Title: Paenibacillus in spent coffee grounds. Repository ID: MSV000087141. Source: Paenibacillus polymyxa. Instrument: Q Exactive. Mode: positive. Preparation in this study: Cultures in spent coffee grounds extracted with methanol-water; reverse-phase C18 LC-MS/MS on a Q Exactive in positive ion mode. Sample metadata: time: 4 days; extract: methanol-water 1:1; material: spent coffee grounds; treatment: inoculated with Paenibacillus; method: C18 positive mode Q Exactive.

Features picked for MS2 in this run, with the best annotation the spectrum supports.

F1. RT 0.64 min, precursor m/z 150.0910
[71.086,1];[80.050,6] (C5H6N+)
[93.057,1] (C6H7N+•);[96.045,1] (C5H6NO+)
[107.073,2] (C7H9N+•);[122.060,2] (C7H8NO+)
[126.055,1];[132.080,1] (C9H10N+)
[150.091,100] (precursor)
Result: The ion is C9H12NO+. Confidence 0.98.

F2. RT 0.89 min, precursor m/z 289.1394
[61.029,1] (C2H5O2+);[84.045,1] (C4H6NO+)
[111.044,2] (C6H7O2+);[115.039,4] (C5H7O3+)
[121.076,2] (C7H9N2+);[127.039,2] (C6H7O3+)
[133.076,3] (C8H9N2+);[145.076,2] (C9H9N2+)
[147.092,2] (C9H11N2+);[161.071,2] (C9H9N2O+)
[163.087,3] (C9H11N2O+);[175.087,12] (C10H11N2O+)
[181.097,3] (C9H13N2O2+);[187.087,2] (C11H11N2O+)
[189.102,5] (C11H13N2O+);[193.097,5] (C10H13N2O2+)
[205.097,3] (C11H13N2O2+);[211.108,3] (C10H15N2O3+)
[217.098,11] (C12H13N2O2+);[235.109,9] (C12H15N2O3+)
[253.120,6];[271.129,19] (C12H19N2O5+)
[289.140,100] (precursor)
Result: C12H21N2O6+; most likely C12H20N2O6 as [M+H]+. No structure assigned. Likely class: Diazines. Confidence 0.97.
Ranked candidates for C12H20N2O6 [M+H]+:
  4-[6-(2,3,4-trihydroxybutyl)pyrazin-2-yl]butane-1,2,3-triol, OCC(O)C(O)Cc1cncc(CC(O)C(O)CO)n1 (0.13)
  1-[5-(3,4-dihydroxybutyl)pyrazin-2-yl]butane-1,2,3,4-tetrol, OCC(O)CCc1cnc(C(O)C(O)C(O)CO)cn1 (0.09)
  4-[5-(2,3,4-trihydroxybutyl)pyrazin-2-yl]butane-1,2,3-triol, OCC(O)C(O)Cc1cnc(CC(O)C(O)CO)cn1 (in silico) (0.06)
  1-[5-(4,4-dihydroxybutyl)pyrazin-2-yl]butane-1,2,3,4-tetrol, OCC(O)C(O)C(O)c1cnc(CCCC(O)O)cn1 (0.03)
  something else (0.69)

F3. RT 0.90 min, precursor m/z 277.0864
[56.050,6] (C3H6N+);[84.045,27] (C4H6NO+)
[102.055,3];[130.050,19] (C5H8NO3+)
[139.087,4];[166.053,15] (C5H12NO3S+)
[167.082,13] (C8H11N2O2+);[195.077,26] (C9H11N2O3+)
[213.087,100] (C9H13N2O4+);[259.075,11] (C10H15N2O4S+)
[277.086,14] (precursor)
Result: The ion is C10H17N2O5S+. Likely class: Carboxylic acids and derivatives. Confidence 1.00.
